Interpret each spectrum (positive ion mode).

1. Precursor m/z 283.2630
[97.1011, 126] <C7H13+ (C11H22O2 lost)>
[139.1122, 123] <C9H15O+ (C9H20O lost)>
[153.1266, 129] <C10H17O+ (C8H18O lost)>
[163.1471, 155]
[167.1437, 158] <C11H19O+ (C7H16O lost)>
[171.1383, 140] <C10H19O2+ (C8H16 lost)>
[181.1593, 139] <C12H21O+ (C6H14O lost)>
[185.1533, 176] <C11H21O2+ (C7H14 lost)>
[195.1760, 146]
[199.1695, 129] <C12H23O2+ (C6H12 lost)>
[247.2423, 575] <C18H31+ (2 H2O lost)>
[265.2522, 1000] <C18H33O+ (H2O lost)>
[266.2562, 238]
[283.2630, 492] <C18H35O2+ (precursor)>
Assignment: The ion is C18H35O2+. RT 7.8 min.

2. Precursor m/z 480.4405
[87.0419, 33]
[91.0496, 37]
[135.1167, 49] <C10H15+>
[157.0842, 34]
[209.1859, 33]
[226.2180, 1000] <C14H28NO+>
[227.2161, 144]
[237.2057, 50]
[244.2250, 296] <C14H30NO2+>
[245.2290, 108]
[254.2436, 49]
[272.2590, 32]
[463.4053, 41]
[480.4382, 50] <C30H58NO3+ (precursor)>
Assignment: The ion is C30H58NO3+. RT 9.3 min.

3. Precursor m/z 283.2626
[95.0868, 112]
[111.0767, 124]
[111.1136, 114]
[121.0972, 94]
[139.1131, 106]
[153.1295, 81]
[163.1500, 113]
[185.1518, 107] <C11H21O2+ (C7H14 lost)>
[195.1743, 97] <C13H23O+ (C5H12O lost)>
[219.2090, 257] <C16H27+ (C2H8O2 lost)>
[233.2268, 84] <C17H29+ (CH6O2 lost)>
[237.2207, 442] <C16H29O+ (C2H6O lost)>
[251.2352, 348] <C17H31O+ (CH4O lost)>
[283.2624, 1000] <C18H35O2+ (precursor)>
Assignment: The ion is C18H35O2+. RT 8.3 min.

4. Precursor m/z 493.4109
[89.0595, 100]
[97.0992, 61]
[133.0858, 502]
[134.0873, 54]
[177.1134, 402]
[195.1217, 52] <C8H19O5+>
[211.2419, 168] <C15H31+>
[221.1408, 52]
[283.1753, 771] <C12H27O7+>
[299.2932, 167] <C19H39O2+ (C8H18O5 lost)>
[343.3177, 90] <C21H43O3+ (C6H14O4 lost)>
[344.3258, 58]
[491.3289, 47]
[493.4102, 1000] <C27H57O7+ (precursor)>
Assignment: C27H57O7+; most likely C27H56O7 as [M+H]+. No structure assigned. Class: Organooxygen compounds. RT 7.7 min.
Candidates for C27H56O7 [M+H]+, with the chance of each: CCCCCCCCCCCCCCCOCCOCCOCCOCCOCCOCCO: 45% | CC(C)CCCC(C)CCCC(C)CCOCCOCCOCCOCCOCCOCCO: 4% | other: 51%

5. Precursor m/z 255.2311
[95.0847, 141] <C7H11+ (C9H20O2 lost)>
[111.0827, 74]
[121.1017, 72] <C9H13+ (C7H18O2 lost)>
[123.1156, 58] <C9H15+ (C7H16O2 lost)>
[125.1335, 67] <C9H17+ (C7H14O2 lost)>
[135.1157, 90] <C10H15+ (C6H16O2 lost)>
[149.1307, 90]
[191.1777, 453] <C14H23+ (C2H8O2 lost)>
[192.1819, 54]
[205.1928, 90]
[209.1891, 331] <C14H25O+ (C2H6O lost)>
[210.1879, 66]
[223.2045, 148] <C15H27O+ (CH4O lost)>
[255.2304, 1000] <C16H31O2+ (precursor)>
Assignment: The ion is C16H31O2+. Class: Fatty Acyls. RT 7.8 min.

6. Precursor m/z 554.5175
[225.1839, 40]
[250.2434, 64]
[252.2700, 243] <C17H34N+>
[264.2679, 760] <C18H34N+>
[265.2716, 221]
[282.2801, 169] <C18H36NO+>
[506.5022, 41]
[507.5018, 45]
[518.4944, 224] <C34H64NO2+ (2 H2O lost)>
[519.4990, 46]
[520.4931, 40]
[536.5042, 1000] <C34H66NO3+ (H2O lost)>
[537.5089, 448]
[538.5187, 115]
Assignment: C34H68NO4+; most likely C34H67NO4 as [M+H]+. No structure assigned. Class: Organooxygen compounds. RT 9.5 min.

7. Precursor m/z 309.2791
[83.0860, 219] <C6H11+>
[95.0867, 290] <C7H11+>
[111.1169, 519] <C8H15+ (C12H22O2 lost)>
[153.1639, 238] <C11H21+ (C9H16O2 lost)>
[161.1327, 217] <C12H17+ (C8H20O2 lost)>
[165.1224, 299]
[179.1418, 323] <C12H19O+ (C8H18O lost)>
[221.1899, 256] <C15H25O+ (C5H12O lost)>
[239.1931, 209]
[249.2632, 222]
[273.2527, 277]
[291.2690, 1000] <C20H35O+ (H2O lost)>
[292.2726, 259]
[309.2756, 349] <C20H37O2+ (precursor)>
Assignment: The ion is C20H37O2+. RT 8.0 min.

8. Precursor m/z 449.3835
[89.0588, 128]
[98.9891, 19]
[113.1341, 39]
[133.0852, 312]
[151.0999, 42]
[177.1118, 119]
[195.1263, 53]
[211.2429, 41] <C15H31+>
[221.1319, 26]
[239.1482, 633] <C10H23O6+>
[240.1531, 37]
[255.2677, 24]
[299.2960, 58] <C19H39O2+ (C6H14O4 lost)>
[449.3828, 1000] <C25H53O6+ (precursor)>
Assignment: The ion is C25H53O6+. Class: Organooxygen compounds. RT 7.7 min.

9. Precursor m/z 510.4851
[123.1118, 91]
[161.0612, 76]
[177.1644, 111] <C13H21+>
[228.2433, 107]
[236.2337, 242]
[238.2225, 87]
[250.2546, 117] <C17H32N+>
[253.2160, 77] <C16H29O2+>
[264.2697, 1000] <C18H34N+>
[265.2643, 253]
[282.2812, 271]
[474.4627, 256] <C32H60NO+ (2 H2O lost)>
[492.4753, 780] <C32H62NO2+ (H2O lost)>
[493.4779, 211]
Assignment: Cer 18:1;O2/14:0, C32H63NO3, [M+H]+; ceramide by its class-specific fragments. RT 9.4 min.

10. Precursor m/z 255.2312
[95.0844, 55] <C7H11+ (C9H20O2 lost)>
[97.1016, 60] <C7H13+ (C9H18O2 lost)>
[107.0828, 48]
[109.1006, 72] <C8H13+ (C8H18O2 lost)>
[111.0791, 72] <C7H11O+ (C9H20O lost)>
[111.1156, 56] <C8H15+ (C8H16O2 lost)>
[135.1179, 96] <C10H15+ (C6H16O2 lost)>
[191.1801, 315] <C14H23+ (C2H8O2 lost)>
[192.1829, 58]
[205.1944, 192] <C15H25+ (CH6O2 lost)>
[209.1903, 349] <C14H25O+ (C2H6O lost)>
[210.1954, 42]
[223.2073, 175]
[255.2317, 1000] <C16H31O2+ (precursor)>
Assignment: The ion is C16H31O2+. Class: Fatty Acyls. RT 7.9 min.

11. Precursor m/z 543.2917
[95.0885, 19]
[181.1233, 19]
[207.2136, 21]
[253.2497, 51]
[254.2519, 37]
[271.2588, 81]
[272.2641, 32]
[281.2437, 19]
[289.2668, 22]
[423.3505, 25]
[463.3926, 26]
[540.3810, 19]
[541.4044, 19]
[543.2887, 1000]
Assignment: Unknown. RT 7.9 min.

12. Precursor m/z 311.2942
[97.1021, 43] <C7H13+>
[111.0808, 36] <C7H11O+>
[121.1002, 41] <C9H13+ (C11H26O2 lost)>
[123.1150, 33]
[137.1331, 44] <C10H17+ (C10H22O2 lost)>
[139.1107, 47] <C9H15O+ (C11H24O lost)>
[149.1329, 36] <C11H17+ (C9H22O2 lost)>
[163.1480, 52] <C12H19+ (C8H20O2 lost)>
[191.1763, 41]
[247.2412, 417] <C18H31+ (C2H8O2 lost)>
[248.2429, 47]
[265.2508, 526] <C18H33O+ (C2H6O lost)>
[266.2541, 108]
[311.2924, 1000] <C20H39O2+ (precursor)>
Assignment: C20H39O2+; most likely C20H38O2 as [M+H]+. No structure assigned. Class: Fatty Acyls. RT 8.9 min.

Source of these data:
Organism or sample type: Homo sapiens
Mass spectrometer: maXis
Preparation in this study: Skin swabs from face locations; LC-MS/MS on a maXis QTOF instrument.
Treatment: Colgate facial cleanser
Time: day 14, 24 hours after use
Material: facial skin swab
Study: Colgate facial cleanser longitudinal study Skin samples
